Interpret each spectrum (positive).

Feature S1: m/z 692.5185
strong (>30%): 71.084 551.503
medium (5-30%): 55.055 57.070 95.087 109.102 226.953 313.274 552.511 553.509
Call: Level 3: PE 32:0 | C37H74NO8P | [M+H]+. Only the total of carbons and double bonds is known. RT 19.5 min.
Fragment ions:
  551.503 C35H67O4+
  313.274 C19H37O3+
  109.102 C8H13+
  95.087 C7H11+
  57.070 C4H9+
  55.055 C4H7+

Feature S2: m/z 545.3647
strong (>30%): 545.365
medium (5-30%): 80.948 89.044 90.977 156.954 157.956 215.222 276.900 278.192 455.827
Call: Unknown. RT 20.1 min.

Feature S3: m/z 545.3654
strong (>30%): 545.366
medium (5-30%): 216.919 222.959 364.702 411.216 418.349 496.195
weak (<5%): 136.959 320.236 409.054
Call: Unassigned. RT 20.1 min.

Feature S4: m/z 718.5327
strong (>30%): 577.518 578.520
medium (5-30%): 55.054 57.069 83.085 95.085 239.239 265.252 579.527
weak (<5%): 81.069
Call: [M+H]+ of C39H76NO8P. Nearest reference: PE 34:1; the fit is partial. Sum composition; the individual chains are not resolved. RT 21.4 min.
Fragment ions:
  577.518 C37H69O4+
  265.252 C18H33O+
  95.085 C7H11+
  83.085 C6H11+
  57.069 C4H9+

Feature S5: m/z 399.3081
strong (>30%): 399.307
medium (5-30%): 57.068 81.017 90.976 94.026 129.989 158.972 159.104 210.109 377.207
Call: Not annotated. RT 22.6 min.

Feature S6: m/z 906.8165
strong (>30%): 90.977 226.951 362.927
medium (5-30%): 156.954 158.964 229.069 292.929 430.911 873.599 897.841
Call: No annotation. RT 23.0 min.

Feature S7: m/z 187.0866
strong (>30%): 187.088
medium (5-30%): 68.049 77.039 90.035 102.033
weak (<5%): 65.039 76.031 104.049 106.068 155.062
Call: Ion C11H11N2O+, likely [M+H]+ of C11H10N2O; structure open. RT 23.3 min.
Possible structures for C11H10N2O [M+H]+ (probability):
  Deoxyvasicinone, O=c1c2ccccc2nc2n1CCC2, p=0.50
  2-Methyl-6-phenyl-2,3-dihydropyridazin-3-one, Cn1nc(-c2ccccc2)ccc1=O, p=0.04
  not listed, p=0.46
Fragment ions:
  187.088 precursor
  104.049 C7H6N+
  102.033 C7H4N+
  77.039 C6H5+
  76.031 C6H4+•
  68.049 C4H6N+
  65.039 C5H5+

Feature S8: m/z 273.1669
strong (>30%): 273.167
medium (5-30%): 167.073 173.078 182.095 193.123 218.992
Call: No annotation. RT 24.1 min.

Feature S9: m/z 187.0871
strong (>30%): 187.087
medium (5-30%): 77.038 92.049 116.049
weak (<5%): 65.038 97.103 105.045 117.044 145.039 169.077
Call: Ion C11H11N2O+, likely [M+H]+ of C11H10N2O; structure open. RT 24.6 min.
Possible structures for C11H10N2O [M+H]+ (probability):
  Deoxyvasicinone, O=c1c2ccccc2nc2n1CCC2, p=0.26
  1,3-dihydro-[1,4]oxazepino[4,3-a]benzimidazole, C1=Cn2c(nc3ccccc32)COC1, p=0.03
  not listed, p=0.71
Fragment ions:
  187.087 precursor
  145.039 C8H5N2O+
  117.044 C7H5N2+
  116.049 C8H6N+
  105.045 C6H5N2+
  92.049 C6H6N+
  77.038 C6H5+
  65.038 C5H5+

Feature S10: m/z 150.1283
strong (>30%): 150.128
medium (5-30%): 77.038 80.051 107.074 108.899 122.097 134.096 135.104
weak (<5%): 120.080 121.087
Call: The ion is C10H16N+. RT 24.9 min.
Fragment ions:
  150.128 precursor
  135.104 C9H13N+•
  134.096 C9H12N+
  122.097 C8H12N+
  120.080 C8H10N+
  107.074 C7H9N+•
  77.038 C6H5+

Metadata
Sample origin: Pseudomonas aeruginosa
Instrument: timsTOF Pro
Method: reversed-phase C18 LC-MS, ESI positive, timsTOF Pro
Strain: isolate MHH17767
Material: bacterial cell pellet
Extract: methanol
Time: grown to OD600 about 2
Medium: LB medium
Data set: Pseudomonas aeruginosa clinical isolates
